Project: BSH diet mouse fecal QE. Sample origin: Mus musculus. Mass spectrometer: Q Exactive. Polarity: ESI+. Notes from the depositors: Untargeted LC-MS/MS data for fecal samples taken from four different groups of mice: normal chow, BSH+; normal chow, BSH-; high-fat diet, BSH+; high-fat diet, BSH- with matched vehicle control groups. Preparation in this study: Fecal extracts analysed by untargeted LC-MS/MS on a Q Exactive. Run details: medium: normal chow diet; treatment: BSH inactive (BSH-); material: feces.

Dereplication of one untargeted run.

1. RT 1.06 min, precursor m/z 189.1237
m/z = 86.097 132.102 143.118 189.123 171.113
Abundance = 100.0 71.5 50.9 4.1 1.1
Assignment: C8H17N2O3+; most likely C8H16N2O3 as [M+H]+. No structure assigned. (p = 0.98).
Peaks: 189.123 precursor; 143.118 C7H15N2O+ loss of CH2O2; 132.102 C6H14NO2+ loss of C2H3NO; 86.097 C5H12N+
Possible structures for C8H16N2O3 [M+H]+ (probability): Gly-Ile, CCC(C)C(NC(=O)CN)C(=O)O 0.16; Gly-Leu, CC(C)CC(NC(=O)CN)C(=O)O 0.12; something else 0.72

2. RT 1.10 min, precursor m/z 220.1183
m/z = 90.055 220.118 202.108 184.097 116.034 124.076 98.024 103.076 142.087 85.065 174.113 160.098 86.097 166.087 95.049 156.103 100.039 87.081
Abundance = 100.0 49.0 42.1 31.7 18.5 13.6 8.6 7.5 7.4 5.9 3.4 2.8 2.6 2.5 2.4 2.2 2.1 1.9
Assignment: [M+H]+, C9H17NO5, CC(C)(CO)C(O)C(=O)NCCC(=O)O, pantothenic acid [level 2].
Peaks: 220.118 precursor; 202.108 C9H16NO4+ loss of H2O; 184.097 C9H14NO3+ loss of 2 H2O; 174.113 C8H16NO3+ loss of CH2O2; 166.087 C9H12NO2+ loss of 3 H2O; 160.098 C7H14NO3+ (*CNC(=O)C(O)C(C)(C)CO); 156.103 C8H14NO2+ loss of CH2O2 + H2O; 142.087 C7H12NO2+ loss of C2H6O3; 124.076 C7H10NO+ loss of C2H8O4; 116.034 C4H6NO3+ (*C(=O)NCCC(=O)O); 103.076 C5H11O2+ (*C(O)C(C)(C)CO); 100.039 C4H6NO2+; 98.024 C4H4NO2+; 95.049 C6H7O+; 90.055 C3H8NO2+; 87.081 C5H11O+; 86.097 C5H12N+; 85.065 C5H9O+

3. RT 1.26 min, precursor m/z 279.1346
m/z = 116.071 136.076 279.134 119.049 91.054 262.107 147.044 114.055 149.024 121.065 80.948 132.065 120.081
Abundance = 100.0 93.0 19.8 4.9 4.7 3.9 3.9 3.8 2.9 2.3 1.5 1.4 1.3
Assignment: Putatively tyrosyl-proline (C14H18N2O4, [M+H]+): NC(Cc1ccc(O)cc1)C(=O)N1CCCC1C(=O)O Stereochemistry is not determined.
Peaks: 279.134 precursor; 262.107 C14H16NO4+ loss of NH3; 147.044 C9H7O2+; 136.076 C8H10NO+ tyrosine immonium; 121.065 C8H9O+; 119.049 C8H7O+; 116.071 C5H10NO2+ (*N1CCCC1C(=O)O); 114.055 C5H8NO2+ (*N1CCCC1C(=O)O); 91.054 C7H7+ benzyl/tropylium

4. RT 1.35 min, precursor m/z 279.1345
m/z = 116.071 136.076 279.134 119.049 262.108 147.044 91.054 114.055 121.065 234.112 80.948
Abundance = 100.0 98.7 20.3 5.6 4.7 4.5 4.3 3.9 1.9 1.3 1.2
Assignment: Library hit: tyrosyl-proline; C14H18N2O4; [M+H]+; NC(Cc1ccc(O)cc1)C(=O)N1CCCC1C(=O)O.
Peaks: 279.134 precursor; 262.108 C14H16NO4+ loss of NH3; 234.112 C13H16NO3+ loss of CH3NO; 147.044 C9H7O2+; 136.076 C8H10NO+ tyrosine immonium; 121.065 C8H9O+; 119.049 C8H7O+; 116.071 C5H10NO2+ (*N1CCCC1C(=O)O); 114.055 C5H8NO2+ (*N1CCCC1C(=O)O); 91.054 C7H7+ benzyl/tropylium

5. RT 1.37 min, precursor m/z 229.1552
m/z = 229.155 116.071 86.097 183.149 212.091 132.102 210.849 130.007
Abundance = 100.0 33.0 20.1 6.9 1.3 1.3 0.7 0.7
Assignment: C11H21N2O3+; most likely C11H20N2O3 as [M+H]+. No structure assigned. Likely class: Carboxylic acids and derivatives. (p = 1.00).
Peaks: 229.155 precursor; 183.149 C10H19N2O+ loss of CH2O2; 116.071 C5H10NO2+; 86.097 C5H12N+
Possible structures for C11H20N2O3 [M+H]+ (probability): H-Ile-Pro-OH, CCC(C)C(N)C(=O)N1CCCC1C(=O)O 0.18; Leucylproline, CC(C)CC(N)C(=O)N1CCCC1C(=O)O 0.14; something else 0.68

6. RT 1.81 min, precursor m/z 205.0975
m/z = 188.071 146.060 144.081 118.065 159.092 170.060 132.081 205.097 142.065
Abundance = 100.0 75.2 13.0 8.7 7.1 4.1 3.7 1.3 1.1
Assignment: Putatively Tryptophan (C11H12N2O2, [M+H]+): NC(Cc1c[nH]c2ccccc12)C(=O)O Alternative with the same formula: O=C(O)CNCc1c[nH]c2ccccc12.
Peaks: 205.097 precursor; 188.071 C11H10NO2+ loss of NH3; 170.060 C11H8NO+ loss of H2O + NH3; 159.092 C10H11N2+ loss of CH2O2; 146.060 C9H8NO+ loss of C2H5NO; 144.081 C10H10N+ loss of CH3NO2; 142.065 C10H8N+ loss of CH5NO2; 132.081 C9H10N+ loss of C2H3NO2; 118.065 C8H8N+ loss of C3H5NO2

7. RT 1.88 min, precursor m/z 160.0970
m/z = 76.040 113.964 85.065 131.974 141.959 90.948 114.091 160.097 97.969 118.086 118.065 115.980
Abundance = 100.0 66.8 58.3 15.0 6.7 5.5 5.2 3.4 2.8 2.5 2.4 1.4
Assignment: C7H14NO3+; most likely C7H13NO3 as [M+H]+. No structure assigned. (p = 1.00).
Peaks: 160.097 precursor; 114.091 C6H12NO+ loss of CH2O2; 85.065 C5H9O+ loss of C2H5NO2; 76.040 C2H6NO2+ loss of C5H8O
Possible structures for C7H13NO3 [M+H]+ (probability): Gly-C5:0, CCCCC(=O)NCC(=O)O 0.07; Isovalerylglycine, CC(C)CC(=O)NCC(=O)O 0.07; something else 0.86

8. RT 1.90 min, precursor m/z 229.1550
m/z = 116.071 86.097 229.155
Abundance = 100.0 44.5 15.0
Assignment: C11H21N2O3+; most likely C11H20N2O3 as [M+H]+. No structure assigned. (p = 0.99).
Peaks: 229.155 precursor; 116.071 C5H10NO2+; 86.097 C5H12N+
Possible structures for C11H20N2O3 [M+H]+ (probability): H-Ile-Pro-OH, CCC(C)C(N)C(=O)N1CCCC1C(=O)O 0.29; Leucylproline, CC(C)CC(N)C(=O)N1CCCC1C(=O)O 0.17; something else 0.54

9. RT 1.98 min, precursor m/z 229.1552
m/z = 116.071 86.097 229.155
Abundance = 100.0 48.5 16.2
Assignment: C11H21N2O3+; most likely C11H20N2O3 as [M+H]+. No structure assigned. (p = 0.99).
Peaks: 229.155 precursor; 116.071 C5H10NO2+; 86.097 C5H12N+
Possible structures for C11H20N2O3 [M+H]+ (probability): H-Ile-Pro-OH, CCC(C)C(N)C(=O)N1CCCC1C(=O)O 0.29; Leucylproline, CC(C)CC(N)C(=O)N1CCCC1C(=O)O 0.17; something else 0.54

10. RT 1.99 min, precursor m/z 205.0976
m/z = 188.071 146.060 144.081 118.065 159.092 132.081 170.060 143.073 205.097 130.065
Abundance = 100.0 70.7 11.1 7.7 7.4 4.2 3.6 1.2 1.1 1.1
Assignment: Level 2: Tryptophan | C11H12N2O2 | [M+H]+ | NC(Cc1c[nH]c2ccccc12)C(=O)O The spectrum does not separate it from O=C(O)CNCc1c[nH]c2ccccc12.
Peaks: 205.097 precursor; 188.071 C11H10NO2+ loss of NH3; 170.060 C11H8NO+ loss of H2O + NH3; 159.092 C10H11N2+ loss of CH2O2; 146.060 C9H8NO+ loss of C2H5NO; 144.081 C10H10N+ loss of CH3NO2; 132.081 C9H10N+ loss of C2H3NO2; 130.065 C9H8N+ loss of C2H5NO2; 118.065 C8H8N+ loss of C3H5NO2

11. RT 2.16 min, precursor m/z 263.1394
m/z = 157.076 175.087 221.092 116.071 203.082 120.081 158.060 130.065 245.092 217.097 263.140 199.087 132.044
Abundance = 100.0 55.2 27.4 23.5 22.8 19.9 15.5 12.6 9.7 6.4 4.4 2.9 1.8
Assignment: Tentative composition C14H19N2O3+. (p = 0.51).
Peaks: 263.140 precursor; 221.092 C11H13N2O3+ loss of C3H6; 217.097 C12H13N2O2+ loss of C2H6O; 203.082 C11H11N2O2+ loss of C3H8O; 175.087 C10H11N2O+ loss of C4H8O2; 158.060 C10H8NO+; 157.076 C10H9N2+; 130.065 C9H8N+; 120.081 C8H10N+; 116.071 C5H10NO2+

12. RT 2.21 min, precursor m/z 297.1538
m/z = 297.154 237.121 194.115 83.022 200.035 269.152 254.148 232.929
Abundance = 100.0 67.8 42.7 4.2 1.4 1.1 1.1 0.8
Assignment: Unassigned.

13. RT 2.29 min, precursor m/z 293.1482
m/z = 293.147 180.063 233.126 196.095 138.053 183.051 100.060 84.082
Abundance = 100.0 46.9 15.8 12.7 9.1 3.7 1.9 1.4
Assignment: Unknown.

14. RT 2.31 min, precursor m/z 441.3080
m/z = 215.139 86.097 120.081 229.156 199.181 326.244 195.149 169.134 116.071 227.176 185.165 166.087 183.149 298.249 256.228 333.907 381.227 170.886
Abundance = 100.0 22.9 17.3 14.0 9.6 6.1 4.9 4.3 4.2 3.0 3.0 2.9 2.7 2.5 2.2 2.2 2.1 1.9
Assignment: C22H41N4O5+; most likely C22H40N4O5 as [M+H]+. No structure assigned. Likely class: Polypeptides. (p = 0.95).
Peaks: 326.244 C17H32N3O3+; 229.156 C11H21N2O3+; 215.139 C10H19N2O3+; 199.181 C11H23N2O+; 195.149 C11H19N2O+; 169.134 C9H17N2O+; 120.081 C8H10N+; 116.071 C5H10NO2+; 86.097 C5H12N+
Possible structures for C22H40N4O5 [M+H]+ (probability): CC(C)CC(N)C(=O)NC(CC(C)C)C(=O)N1CCCC1C(=O)NC(C(=O)O)C(C)C (in silico) 0.05; CCC(C)C(NC(=O)C(N)CC(C)C)C(=O)N1CCCC1C(=O)NC(C(=O)O)C(C)C (in silico) 0.03; CCC(C)C(N)C(=O)NC(CC(C)C)C(=O)N1CCCC1C(=O)NC(C(=O)O)C(C)C (in silico) 0.03; something else 0.89

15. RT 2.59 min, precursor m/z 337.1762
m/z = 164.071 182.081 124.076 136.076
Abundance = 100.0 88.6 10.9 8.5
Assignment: The ion is C17H25N2O5+. This ion alone may not settle the call. (p = 0.95).
Peaks: 182.081 C9H12NO3+; 164.071 C9H10NO2+; 136.076 C8H10NO+; 124.076 C7H10NO+

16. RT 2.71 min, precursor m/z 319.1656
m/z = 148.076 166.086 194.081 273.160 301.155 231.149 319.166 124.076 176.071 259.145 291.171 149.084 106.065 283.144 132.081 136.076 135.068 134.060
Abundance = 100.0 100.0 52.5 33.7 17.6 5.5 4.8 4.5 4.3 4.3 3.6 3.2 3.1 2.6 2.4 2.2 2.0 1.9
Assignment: The ion is C17H23N2O4+. (p = 1.00).
Peaks: 319.166 precursor; 301.155 C17H21N2O3+ loss of H2O; 273.160 C16H21N2O2+ loss of CH2O2; 259.145 C15H19N2O2+ loss of C2H4O2; 231.149 C14H19N2O+ loss of C3H4O3; 194.081 C10H12NO3+; 176.071 C10H10NO2+; 166.086 C9H12NO2+; 148.076 C9H10NO+; 124.076 C7H10NO+

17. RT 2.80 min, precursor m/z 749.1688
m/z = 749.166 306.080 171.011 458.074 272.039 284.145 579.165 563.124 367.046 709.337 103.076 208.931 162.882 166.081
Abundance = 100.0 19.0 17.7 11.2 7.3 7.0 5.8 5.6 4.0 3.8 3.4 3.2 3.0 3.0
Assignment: The ion is C37H37N2O9S3+. (p = 1.00).
Peaks: 749.166 precursor; 458.074 C22H20NO6S2+; 306.080 C15H16NO4S+; 171.011 C7H7O3S+; 166.081 C10H14S+•

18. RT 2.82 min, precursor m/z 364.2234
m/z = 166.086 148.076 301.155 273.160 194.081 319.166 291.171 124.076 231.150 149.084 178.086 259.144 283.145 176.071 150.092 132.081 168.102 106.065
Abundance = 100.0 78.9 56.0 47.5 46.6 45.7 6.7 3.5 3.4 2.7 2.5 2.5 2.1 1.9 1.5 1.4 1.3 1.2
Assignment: Ion C19H30N3O4+; neutral C19H29N3O4, RDBE 7; structure open.
Peaks: 319.166 C17H23N2O4+ loss of C2H7N; 301.155 C17H21N2O3+ loss of C2H9NO; 291.171 C16H23N2O3+ loss of C3H7NO; 273.160 C16H21N2O2+ loss of C3H9NO2; 194.081 C10H12NO3+; 166.086 C9H12NO2+; 148.076 C9H10NO+

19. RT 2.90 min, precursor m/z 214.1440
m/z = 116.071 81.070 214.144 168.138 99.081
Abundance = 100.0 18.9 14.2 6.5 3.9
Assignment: C11H20NO3+; most likely C11H19NO3 as [M+H]+. No structure assigned. (p = 1.00).
Peaks: 214.144 precursor; 168.138 C10H18NO+ loss of CH2O2; 116.071 C5H10NO2+ loss of C6H10O; 81.070 C6H9+
Possible structures for C11H19NO3 [M+H]+ (probability): 1-(4-methylpentanoyl)pyrrolidine-2-carboxylic acid, CC(C)CCC(=O)N1CCCC1C(=O)O (in silico) 0.10; 1-hexanoylpyrrolidine-2-carboxylic acid, CCCCCC(=O)N1CCCC1C(=O)O 0.04; something else 0.86

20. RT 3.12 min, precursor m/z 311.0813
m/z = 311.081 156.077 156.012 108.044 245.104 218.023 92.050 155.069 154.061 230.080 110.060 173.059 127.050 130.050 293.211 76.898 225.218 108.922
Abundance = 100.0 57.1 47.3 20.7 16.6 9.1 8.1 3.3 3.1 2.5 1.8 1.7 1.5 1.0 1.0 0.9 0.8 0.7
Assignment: C12H14N4O4S, seen as [M+H]+. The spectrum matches Sulfadimethoxine, COc1cc(NS(=O)(=O)c2ccc(N)cc2)nc(OC)n1 (MSI level 2).
Peaks: 311.081 precursor; 245.104 C12H13N4O2+ loss of H2O2S; 218.023 C6H8N3O4S+ (*S(=O)(=O)Nc1cc(OC)nc(OC)n1); 156.077 C6H10N3O2+ (*Nc1cc(OC)nc(OC)n1); 156.012 C6H6NO2S+ (*S(=O)(=O)c1ccc(N)cc1); 154.061 C6H8N3O2+ (*Nc1cc(OC)nc(OC)n1); 127.050 C5H7N2O2+; 110.060 C6H8NO+; 108.044 C6H6NO+; 92.050 C6H6N+ (*c1ccc(N)cc1)

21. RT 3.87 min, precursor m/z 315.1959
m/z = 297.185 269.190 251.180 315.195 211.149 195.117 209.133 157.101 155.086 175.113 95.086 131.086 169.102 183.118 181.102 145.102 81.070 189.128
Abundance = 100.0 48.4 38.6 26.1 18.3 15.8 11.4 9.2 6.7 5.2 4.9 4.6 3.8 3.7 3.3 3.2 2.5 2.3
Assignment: C20H27O3+; most likely C20H26O3 as [M+H]+. No structure assigned. (p = 0.82).
Peaks: 315.195 precursor; 297.185 C20H25O2+ loss of H2O; 269.190 C19H25O+ loss of CH2O2; 251.180 C19H23+ loss of CH2O2 + H2O; 211.149 C16H19+; 209.133 C16H17+; 195.117 C15H15+; 175.113 C12H15O+; 157.101 C12H13+; 155.086 C12H11+; 131.086 C10H11+; 95.086 C7H11+

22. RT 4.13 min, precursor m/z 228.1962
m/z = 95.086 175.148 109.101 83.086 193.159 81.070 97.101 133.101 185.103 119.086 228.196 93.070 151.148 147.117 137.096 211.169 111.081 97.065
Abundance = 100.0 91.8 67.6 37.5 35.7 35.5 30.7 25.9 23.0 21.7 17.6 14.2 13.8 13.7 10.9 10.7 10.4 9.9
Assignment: The ion is C13H26NO2+. (p = 1.00).
Peaks: 228.196 precursor; 211.169 C13H23O2+ loss of NH3; 193.159 C13H21O+ loss of H2O + NH3; 175.148 C13H19+ loss of 2 H2O + NH3; 151.148 C11H19+ loss of C2H7NO2; 147.117 C11H15+ loss of C2H11NO2; 133.101 C10H13+ loss of C3H13NO2; 119.086 C9H11+; 111.081 C7H11O+; 109.101 C8H13+; 97.101 C7H13+; 97.065 C6H9O+; 95.086 C7H11+; 93.070 C7H9+; 83.086 C6H11+; 81.070 C6H9+

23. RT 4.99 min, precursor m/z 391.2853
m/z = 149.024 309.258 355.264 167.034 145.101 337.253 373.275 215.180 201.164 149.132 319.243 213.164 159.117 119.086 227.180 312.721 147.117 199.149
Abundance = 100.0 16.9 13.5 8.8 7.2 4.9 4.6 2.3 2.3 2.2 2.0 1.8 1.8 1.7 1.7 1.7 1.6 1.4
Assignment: Tentative: 12-Ketolithocholic acid (C24H38O4, [M+H]+), CC(CCC(=O)O)C1CCC2C3CCC4CC(O)CCC4(C)C3CC(=O)C12C, or a close isomer.
Peaks: 373.275 C24H37O3+ loss of H2O; 355.264 C24H35O2+ loss of 2 H2O; 337.253 C24H33O+ loss of 3 H2O; 319.243 C24H31+ loss of H8O4; 309.258 C23H33+ loss of CH6O4; 227.180 C17H23+; 215.180 C16H23+; 213.164 C16H21+; 201.164 C15H21+; 199.149 C15H19+; 167.034 C8H7O4+; 159.117 C12H15+; 149.132 C11H17+; 149.024 C8H5O3+; 147.117 C11H15+; 145.101 C11H13+; 119.086 C9H11+

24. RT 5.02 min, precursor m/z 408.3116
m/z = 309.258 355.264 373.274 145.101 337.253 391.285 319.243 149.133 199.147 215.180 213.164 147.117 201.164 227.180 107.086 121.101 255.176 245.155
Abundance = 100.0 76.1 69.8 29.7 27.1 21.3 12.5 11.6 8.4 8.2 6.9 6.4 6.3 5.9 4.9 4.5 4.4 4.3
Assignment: Tentative: 12-Ketolithocholic acid (C24H38O4, [M+NH4]+), C1(O)CCC2(C)C(CCC3C2CC(=O)C2(C)C(C(C)CCC(=O)O)CCC32)C1, or a close isomer.
Peaks: 391.285 C24H39O4+ loss of NH3; 373.274 C24H37O3+ loss of H2O + NH3; 355.264 C24H35O2+ loss of 2 H2O + NH3; 337.253 C24H33O+ loss of H9NO3; 309.258 C23H33+ loss of CH9NO4; 215.180 C16H23+; 213.164 C16H21+; 201.164 C15H21+; 149.133 C11H17+; 147.117 C11H15+; 145.101 C11H13+; 121.101 C9H13+; 107.086 C8H11+

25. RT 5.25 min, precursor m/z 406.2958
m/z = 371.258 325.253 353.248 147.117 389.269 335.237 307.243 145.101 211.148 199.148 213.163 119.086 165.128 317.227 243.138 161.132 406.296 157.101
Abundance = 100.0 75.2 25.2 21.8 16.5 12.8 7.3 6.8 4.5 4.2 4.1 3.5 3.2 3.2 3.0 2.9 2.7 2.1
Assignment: The ion is C24H40NO4+. Likely class: Steroids and steroid derivatives. (p = 1.00).
Peaks: 406.296 precursor; 389.269 C24H37O4+ loss of NH3; 371.258 C24H35O3+ loss of H2O + NH3; 353.248 C24H33O2+ loss of 2 H2O + NH3; 335.237 C24H31O+ loss of H9NO3; 325.253 C23H33O+ loss of CH7NO3; 307.243 C23H31+ loss of CH9NO4; 213.163 C16H21+; 211.148 C16H19+; 199.148 C15H19+; 147.117 C11H15+; 145.101 C11H13+

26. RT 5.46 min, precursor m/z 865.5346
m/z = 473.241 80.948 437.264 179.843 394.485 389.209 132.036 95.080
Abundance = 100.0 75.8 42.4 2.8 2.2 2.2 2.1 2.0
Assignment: Not annotated.

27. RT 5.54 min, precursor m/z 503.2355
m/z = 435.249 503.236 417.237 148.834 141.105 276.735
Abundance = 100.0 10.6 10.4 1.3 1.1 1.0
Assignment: No annotation.

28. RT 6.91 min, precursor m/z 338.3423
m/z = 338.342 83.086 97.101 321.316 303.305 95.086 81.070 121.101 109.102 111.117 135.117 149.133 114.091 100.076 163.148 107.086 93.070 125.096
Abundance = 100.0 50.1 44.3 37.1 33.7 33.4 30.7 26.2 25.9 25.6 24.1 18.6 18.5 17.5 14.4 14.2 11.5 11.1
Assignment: C22H44NO+; most likely C22H43NO as [M+H]+. No structure assigned. (p = 0.94).
Peaks: 338.342 precursor; 321.316 C22H41O+ loss of NH3; 303.305 C22H39+ loss of H2O + NH3; 163.148 C12H19+; 149.133 C11H17+; 135.117 C10H15+; 125.096 C8H13O+; 121.101 C9H13+; 114.091 C6H12NO+; 111.117 C8H15+; 109.102 C8H13+; 107.086 C8H11+; 100.076 C5H10NO+; 97.101 C7H13+; 95.086 C7H11+; 93.070 C7H9+; 83.086 C6H11+; 81.070 C6H9+

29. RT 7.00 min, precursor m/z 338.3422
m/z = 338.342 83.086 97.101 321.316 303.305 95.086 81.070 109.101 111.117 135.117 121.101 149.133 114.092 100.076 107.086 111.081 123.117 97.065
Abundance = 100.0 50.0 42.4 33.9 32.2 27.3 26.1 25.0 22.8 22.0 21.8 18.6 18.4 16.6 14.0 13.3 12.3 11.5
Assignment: C22H44NO+; most likely C22H43NO as [M+H]+. No structure assigned. Likely class: Fatty Acyls. (p = 0.96).
Peaks: 338.342 precursor; 321.316 C22H41O+ loss of NH3; 303.305 C22H39+ loss of H2O + NH3; 149.133 C11H17+; 135.117 C10H15+; 123.117 C9H15+; 121.101 C9H13+; 114.092 C6H12NO+; 111.117 C8H15+; 111.081 C7H11O+; 109.101 C8H13+; 107.086 C8H11+; 100.076 C5H10NO+; 97.101 C7H13+; 97.065 C6H9O+; 95.086 C7H11+; 83.086 C6H11+; 81.070 C6H9+
